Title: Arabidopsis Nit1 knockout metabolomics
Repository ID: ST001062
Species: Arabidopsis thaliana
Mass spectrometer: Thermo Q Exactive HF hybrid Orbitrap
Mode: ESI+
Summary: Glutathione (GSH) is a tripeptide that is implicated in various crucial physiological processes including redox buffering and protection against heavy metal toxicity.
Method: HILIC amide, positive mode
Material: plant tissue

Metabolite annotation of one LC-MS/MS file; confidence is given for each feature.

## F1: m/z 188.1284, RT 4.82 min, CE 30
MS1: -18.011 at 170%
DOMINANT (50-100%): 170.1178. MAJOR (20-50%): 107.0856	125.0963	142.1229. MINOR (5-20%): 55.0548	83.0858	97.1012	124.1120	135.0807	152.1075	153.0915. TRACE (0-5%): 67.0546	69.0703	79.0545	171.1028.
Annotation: Fragments: 170.1178 C9H16NO2+, 142.1229 C8H16NO+, 125.0963 C8H13O+. Level 3: related to the [M+H]+ ion of Azelaic acid, O=C(O)CCCCCCCC(=O)O, with +HN -O (-0.9840 Da). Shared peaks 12, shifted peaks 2. So [M+H]+ of C9H17NO3. The scaffold is a hypothesis.

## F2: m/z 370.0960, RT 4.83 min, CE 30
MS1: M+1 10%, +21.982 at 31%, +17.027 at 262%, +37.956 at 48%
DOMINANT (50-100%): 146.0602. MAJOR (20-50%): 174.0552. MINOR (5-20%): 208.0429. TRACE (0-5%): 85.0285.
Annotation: Peaks explained: 208.0429 C10H10NO2S+, 174.0552 C10H8NO2+, 146.0602 C9H8NO+, 85.0285 C4H5O2+. Ion C16H20NO7S+, likely [M+H]+ of C16H19NO7S; structure open. Estimated probability 0.92.

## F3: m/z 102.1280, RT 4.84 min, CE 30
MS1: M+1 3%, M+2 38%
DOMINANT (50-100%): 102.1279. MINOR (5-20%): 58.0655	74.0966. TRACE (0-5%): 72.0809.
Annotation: Peaks explained: 74.0966 C4H12N+, 72.0809 C4H10N+, 58.0655 C3H8N+. Ion C6H16N+, likely [M+H]+ of C6H15N; structure open. Estimated probability 0.92.
Possible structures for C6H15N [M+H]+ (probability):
0.45 Triethylamine, CCN(CC)CC
0.55 not listed

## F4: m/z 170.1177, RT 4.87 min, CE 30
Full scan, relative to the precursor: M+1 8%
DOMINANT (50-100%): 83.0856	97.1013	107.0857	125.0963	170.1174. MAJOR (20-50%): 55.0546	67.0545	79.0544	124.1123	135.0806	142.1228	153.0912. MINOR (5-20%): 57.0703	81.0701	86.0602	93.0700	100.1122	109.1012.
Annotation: Ion formula C9H16NO2+; adduct and structure open. Estimated probability 1.00.

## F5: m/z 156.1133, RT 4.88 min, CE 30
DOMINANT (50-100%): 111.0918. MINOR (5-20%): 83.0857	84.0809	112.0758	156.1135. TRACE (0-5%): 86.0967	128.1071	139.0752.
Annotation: Fragments: 112.0758 C6H10NO+, 111.0918 C6H11N2+, 84.0809 C5H10N+. Ion formula C7H14N3O+; adduct and structure open. Estimated probability 0.98.

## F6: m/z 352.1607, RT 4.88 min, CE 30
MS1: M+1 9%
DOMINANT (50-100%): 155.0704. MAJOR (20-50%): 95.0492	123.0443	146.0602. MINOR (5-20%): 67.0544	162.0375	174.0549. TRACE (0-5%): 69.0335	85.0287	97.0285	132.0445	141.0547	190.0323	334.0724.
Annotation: Peaks explained: 174.0549 C10H8NO2+, 155.0704 C8H11O3+, 123.0443 C7H7O2+, 95.0492 C6H7O+. Ion formula C14H26NO9+; adduct and structure open. Estimated probability 1.00.

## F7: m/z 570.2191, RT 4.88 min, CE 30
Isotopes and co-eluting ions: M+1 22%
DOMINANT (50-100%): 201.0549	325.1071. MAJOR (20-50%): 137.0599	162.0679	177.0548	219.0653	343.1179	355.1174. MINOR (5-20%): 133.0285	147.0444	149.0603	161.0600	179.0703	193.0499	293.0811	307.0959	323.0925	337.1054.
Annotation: Assigned ions: 201.0549 C12H9O3+, 137.0599 C8H9O2+. Ion C26H36NO13+, likely [M+NH4]+ of C26H32O13; structure open. Estimated probability 0.99.
Possible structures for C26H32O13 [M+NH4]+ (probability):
0.08 COc1cc(C=CC(=O)O)ccc1OC(CO)C(O)c1ccc(OC2OC(CO)C(O)C(O)C2O)c(OC)c1
0.05 COc1cc(C(OC2OC(CO)C(O)C(O)C2O)C(CO)Oc2ccc(C=CC(=O)O)cc2OC)ccc1O (in silico)
0.87 not listed

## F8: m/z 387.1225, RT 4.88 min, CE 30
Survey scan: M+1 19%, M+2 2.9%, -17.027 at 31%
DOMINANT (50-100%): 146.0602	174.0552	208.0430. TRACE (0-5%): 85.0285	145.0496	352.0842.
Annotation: Fragments: 208.0430 C10H10NO2S+, 174.0552 C10H8NO2+, 146.0602 C9H8NO+. Ion C16H23N2O7S+, likely [M+NH4]+ of C16H19NO7S; structure open. Estimated probability 0.99.

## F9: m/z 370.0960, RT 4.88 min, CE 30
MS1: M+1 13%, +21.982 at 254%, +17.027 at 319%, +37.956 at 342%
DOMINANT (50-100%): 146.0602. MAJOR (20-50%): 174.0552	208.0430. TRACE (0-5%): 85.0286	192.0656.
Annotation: Ion C16H20NO7S+, likely [M+H]+ of C16H19NO7S; structure open. Estimated probability 0.92.

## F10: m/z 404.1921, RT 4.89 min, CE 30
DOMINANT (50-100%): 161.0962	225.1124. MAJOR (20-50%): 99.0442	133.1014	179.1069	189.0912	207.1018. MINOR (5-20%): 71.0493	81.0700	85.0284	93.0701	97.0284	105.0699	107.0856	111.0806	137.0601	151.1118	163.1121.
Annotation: Peaks explained: 225.1124 C12H17O4+, 161.0962 C11H13O+. Ion C18H30NO9+, likely [M+NH4]+ of C18H26O9; structure open. Estimated probability 1.00.

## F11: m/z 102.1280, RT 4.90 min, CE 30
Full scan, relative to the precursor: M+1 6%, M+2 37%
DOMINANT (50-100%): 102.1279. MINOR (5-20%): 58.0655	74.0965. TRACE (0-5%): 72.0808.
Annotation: Assigned ions: 74.0965 C4H12N+, 72.0808 C4H10N+, 58.0655 C3H8N+. Ion C6H16N+, likely [M+H]+ of C6H15N; structure open. Estimated probability 0.92.
Possible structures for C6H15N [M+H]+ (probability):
0.45 Triethylamine, CCN(CC)CC
0.55 not listed

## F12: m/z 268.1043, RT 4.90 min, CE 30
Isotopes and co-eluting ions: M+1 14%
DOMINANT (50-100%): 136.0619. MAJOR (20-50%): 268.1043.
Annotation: Ion formula C10H14N5O4+; adduct and structure open. Estimated probability 0.99.
Possible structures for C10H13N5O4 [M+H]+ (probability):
0.06 2-(hydroxymethyl)-5-(2-imino-1H-purin-9-yl)oxolane-3,4-diol, N=c1nc2c(c[nH]1)ncn2C1OC(CO)C(O)C1O
0.05 Adenosine, Nc1ncnc2c1ncn2C1OC(CO)C(O)C1O
0.04 2-(6-aminopurin-9-yl)-5-methoxyoxolane-3,4-diol, COC1OC(n2cnc3c(N)ncnc32)C(O)C1O
0.03 Nc1nncc2c1ncn2C1OC(CO)C(O)C1O
0.82 not listed

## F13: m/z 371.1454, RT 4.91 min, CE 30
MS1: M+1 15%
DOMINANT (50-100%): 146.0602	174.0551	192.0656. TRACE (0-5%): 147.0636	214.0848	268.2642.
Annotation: Fragments: 192.0656 C10H10NO3+, 174.0551 C10H8NO2+, 146.0602 C9H8NO+. Ion C16H23N2O8+, likely [M+NH4]+ of C16H19NO8; structure open. Estimated probability 0.99.
Possible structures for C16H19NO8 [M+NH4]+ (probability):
0.35 2-oxindole-3-acetyl-glucose, O=C(CC1C(=O)Nc2ccccc21)OC1OC(CO)C(O)C(O)C1O
0.03 O=C(O)Cc1cn(OC2OC(CO)C(O)C(O)C2O)c2ccccc12
0.03 O=C(O)CC1C(=O)N(C2OC(CO)C(O)C(O)C2O)c2ccccc21
0.59 not listed

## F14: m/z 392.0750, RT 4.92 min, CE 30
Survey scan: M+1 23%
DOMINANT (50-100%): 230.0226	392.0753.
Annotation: Ion C16H19KNO8+, likely [M+K]+ of C16H19NO8; structure open. This ion alone may not settle the call. Estimated probability 0.92.

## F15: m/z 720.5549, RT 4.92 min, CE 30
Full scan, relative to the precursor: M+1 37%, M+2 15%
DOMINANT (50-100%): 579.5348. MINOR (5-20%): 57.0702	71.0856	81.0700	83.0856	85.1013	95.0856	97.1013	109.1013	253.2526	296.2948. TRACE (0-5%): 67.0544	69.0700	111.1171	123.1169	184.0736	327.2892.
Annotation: Assigned ions: 579.5348 C37H71O4+, 57.0702 C4H9+. Level 3: PE 34:0 | C39H78NO8P | [M+H]+.

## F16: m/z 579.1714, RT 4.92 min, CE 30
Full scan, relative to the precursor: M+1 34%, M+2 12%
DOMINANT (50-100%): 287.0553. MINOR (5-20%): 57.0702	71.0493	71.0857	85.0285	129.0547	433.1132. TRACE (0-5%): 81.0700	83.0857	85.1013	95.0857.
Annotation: Fragment formulas: 433.1132 C21H21O10+, 287.0553 C15H11O6+, 85.0285 C4H5O2+, 71.0493 C4H7O+. Neutral formula C27H30O14 ([M+H]+); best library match Kaempferitrin, SMILES O(c1c(-c2ccc(O)cc2)oc2cc(OC3OC(C)C(O)C(O)C3O)cc(O)c2c1=O)C1OC(C)C(O)C(O)C1O. Regioisomers cannot be ruled out by MS2.

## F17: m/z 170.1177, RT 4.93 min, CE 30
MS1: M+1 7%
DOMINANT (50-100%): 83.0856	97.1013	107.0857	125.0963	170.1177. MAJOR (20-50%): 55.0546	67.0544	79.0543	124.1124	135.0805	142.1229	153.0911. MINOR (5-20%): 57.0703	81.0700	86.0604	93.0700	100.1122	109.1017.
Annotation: Ion formula C9H16NO2+; adduct and structure open. Estimated probability 1.00.

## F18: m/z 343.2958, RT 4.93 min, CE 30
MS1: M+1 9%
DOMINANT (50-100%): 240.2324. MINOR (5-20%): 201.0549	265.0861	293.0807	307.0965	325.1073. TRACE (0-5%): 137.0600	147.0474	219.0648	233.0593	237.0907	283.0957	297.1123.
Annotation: Fragments: 240.2324 C15H30NO+, 137.0600 C8H9O2+. Ion formula C19H39N2O3+; adduct and structure open. Class: Carboxylic acids and derivatives. Estimated probability 0.93.

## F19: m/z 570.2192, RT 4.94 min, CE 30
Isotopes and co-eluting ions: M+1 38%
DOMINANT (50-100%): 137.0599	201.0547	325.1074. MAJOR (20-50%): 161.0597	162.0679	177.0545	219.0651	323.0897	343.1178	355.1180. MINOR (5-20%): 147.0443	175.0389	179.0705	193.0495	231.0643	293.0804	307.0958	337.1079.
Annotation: Peaks explained: 343.1178 C19H19O6+, 219.0651 C12H11O4+, 201.0547 C12H9O3+, 177.0545 C10H9O3+, 161.0597 C10H9O2+, 137.0599 C8H9O2+. Ion C26H36NO13+, likely [M+NH4]+ of C26H32O13; structure open. Estimated probability 0.99.
Possible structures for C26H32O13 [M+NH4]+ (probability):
0.08 COc1cc(C=CC(=O)O)ccc1OC(CO)C(O)c1ccc(OC2OC(CO)C(O)C(O)C2O)c(OC)c1
0.05 COc1cc(C(OC2OC(CO)C(O)C(O)C2O)C(CO)Oc2ccc(C=CC(=O)O)cc2OC)ccc1O (in silico)
0.87 not listed

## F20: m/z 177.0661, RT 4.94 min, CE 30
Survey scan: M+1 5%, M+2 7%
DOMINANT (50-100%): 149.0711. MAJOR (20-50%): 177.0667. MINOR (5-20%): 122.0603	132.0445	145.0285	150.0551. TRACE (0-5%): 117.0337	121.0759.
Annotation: Peaks explained: 150.0551 C8H8NO2+, 149.0711 C8H9N2O+, 132.0445 C8H6NO+, 122.0603 C7H8NO+. Ion C9H9N2O2+, likely [M+H]+ of C9H8N2O2; structure open. Estimated probability 0.93.
Possible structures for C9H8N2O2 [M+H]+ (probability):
0.48 N-(5-hydroxy-1H-indol-3-yl)formamide, O=CNc1c[nH]c2ccc(O)cc12
0.04 N-(4-hydroxy-1H-indol-3-yl)formamide, O=CNc1c[nH]c2cccc(O)c12
0.48 not listed

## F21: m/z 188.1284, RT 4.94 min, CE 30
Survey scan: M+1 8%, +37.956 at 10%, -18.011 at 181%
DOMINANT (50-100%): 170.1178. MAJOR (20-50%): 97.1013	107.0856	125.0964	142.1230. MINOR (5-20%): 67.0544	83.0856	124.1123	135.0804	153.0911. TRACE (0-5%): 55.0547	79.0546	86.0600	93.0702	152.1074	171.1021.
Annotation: Main product ions: 170.1178 C9H16NO2+, 142.1230 C8H16NO+, 135.0804 C9H11O+, 125.0964 C8H13O+, 107.0856 C8H11+, 97.1013 C7H13+. Ion C9H18NO3+, likely [M+H]+ of C9H17NO3; structure open. Estimated probability 0.98.
Possible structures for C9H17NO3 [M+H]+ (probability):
0.35 9-amino-9-oxononanoic acid, NC(=O)CCCCCCCC(=O)O
0.07 8-amino-7-oxononanoic acid, CC(N)C(=O)CCCCCC(=O)O
0.05 8-amino-2-methyl-8-oxooctanoic acid, CC(CCCCCC(N)=O)C(=O)O
0.53 not listed

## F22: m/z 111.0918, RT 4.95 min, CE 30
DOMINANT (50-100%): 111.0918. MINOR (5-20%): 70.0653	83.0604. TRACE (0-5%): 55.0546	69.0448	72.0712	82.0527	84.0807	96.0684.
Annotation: Assigned ions: 84.0807 C5H10N+, 83.0604 C4H7N2+, 70.0653 C4H8N+, 69.0448 C3H5N2+, 55.0546 C4H7+. Ion formula C6H11N2+; adduct and structure open. Estimated probability 1.00.

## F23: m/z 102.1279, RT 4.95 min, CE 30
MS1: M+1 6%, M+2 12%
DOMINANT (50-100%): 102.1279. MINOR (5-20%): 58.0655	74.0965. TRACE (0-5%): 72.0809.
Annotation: Main product ions: 74.0965 C4H12N+, 58.0655 C3H8N+. Ion C6H16N+, likely [M+H]+ of C6H15N; structure open. Class: Organonitrogen compounds. Estimated probability 0.92.
Possible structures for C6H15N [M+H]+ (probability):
0.45 Triethylamine, CCN(CC)CC
0.55 not listed

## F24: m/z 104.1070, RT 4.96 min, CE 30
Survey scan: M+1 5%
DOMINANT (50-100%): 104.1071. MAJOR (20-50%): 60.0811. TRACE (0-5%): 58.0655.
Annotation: [M]+ of C5H14NO: Choline, C[N+](C)(C)CCO. Estimated probability 0.93.
Possible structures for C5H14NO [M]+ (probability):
0.93 Choline, C[N+](C)(C)CCO
0.07 not listed

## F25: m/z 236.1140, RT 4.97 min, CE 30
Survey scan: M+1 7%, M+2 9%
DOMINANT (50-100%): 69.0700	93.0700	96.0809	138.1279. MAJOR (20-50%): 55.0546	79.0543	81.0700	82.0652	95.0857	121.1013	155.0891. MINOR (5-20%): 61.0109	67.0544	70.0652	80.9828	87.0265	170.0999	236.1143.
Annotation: Main product ions: 138.1279 C9H16N+, 96.0809 C6H10N+, 93.0700 C7H9+, 82.0652 C5H8N+, 79.0543 C6H7+, 69.0700 C5H9+. Tentative composition C10H22NOS2+. Estimated probability 0.58.

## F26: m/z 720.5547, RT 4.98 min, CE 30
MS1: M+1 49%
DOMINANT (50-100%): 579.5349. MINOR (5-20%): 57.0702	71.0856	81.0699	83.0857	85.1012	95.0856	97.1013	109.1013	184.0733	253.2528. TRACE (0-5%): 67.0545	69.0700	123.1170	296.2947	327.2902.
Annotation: Main product ions: 579.5349 C37H71O4+, 95.0856 C7H11+, 71.0856 C5H11+, 57.0702 C4H9+. Ion formula C39H79NO8P+; adduct and structure open. Estimated probability 1.00.

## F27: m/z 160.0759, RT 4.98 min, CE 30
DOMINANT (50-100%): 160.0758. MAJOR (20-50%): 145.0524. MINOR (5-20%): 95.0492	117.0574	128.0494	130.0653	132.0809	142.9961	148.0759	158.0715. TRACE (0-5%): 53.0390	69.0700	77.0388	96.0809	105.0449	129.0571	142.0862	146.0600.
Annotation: Main product ions: 146.0600 C9H8NO+, 132.0809 C9H10N+, 130.0653 C9H8N+, 128.0494 C9H6N+, 95.0492 C6H7O+, 53.0390 C4H5+. Ion formula C10H10NO+; adduct and structure open. Estimated probability 0.99.

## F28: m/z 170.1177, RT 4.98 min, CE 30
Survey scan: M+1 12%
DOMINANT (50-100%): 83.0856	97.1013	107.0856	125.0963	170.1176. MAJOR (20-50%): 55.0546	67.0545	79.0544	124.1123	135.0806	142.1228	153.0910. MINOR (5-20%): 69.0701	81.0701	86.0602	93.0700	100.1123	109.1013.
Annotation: Main product ions: 125.0963 C8H13O+, 107.0856 C8H11+, 97.1013 C7H13+, 83.0856 C6H11+. Ion formula C9H16NO2+; adduct and structure open. Estimated probability 1.00.

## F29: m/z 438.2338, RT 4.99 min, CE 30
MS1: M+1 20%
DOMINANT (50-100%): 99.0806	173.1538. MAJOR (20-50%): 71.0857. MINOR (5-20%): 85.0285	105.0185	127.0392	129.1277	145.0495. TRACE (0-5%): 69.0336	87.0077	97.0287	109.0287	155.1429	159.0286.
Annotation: Fragments: 173.1538 C10H21O2+, 129.1277 C8H17O+, 127.0392 C6H7O3+, 99.0806 C6H11O+, 85.0285 C4H5O2+, 71.0857 C5H11+. Ion C19H36NO10+, likely [M+NH4]+ of C19H32O10; structure open. Estimated probability 0.98.
